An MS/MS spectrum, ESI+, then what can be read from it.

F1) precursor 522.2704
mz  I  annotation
522.2693  100  C27H40NO9+ precursor
504.2589  22  C27H38NO8+ loss of H2O
358.1857  33  C17H28NO7+ loss of C10H12O2
340.1753  22  C17H26NO6+ loss of C10H14O3
322.1647  8  C17H24NO5+
214.1438  6  C11H20NO3+
196.1331  15  C11H18NO2+
194.1171  5  C11H16NO2+
154.1226  6  C9H16NO+
150.1277  9  C10H16N+
Annotation: Level 4: C27H40NO9+. tR 5.1 min.

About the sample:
Species: Galega officinalis
Acquired on: Orbitrap Fusion
Setting: botanical garden, adult live plants
Title: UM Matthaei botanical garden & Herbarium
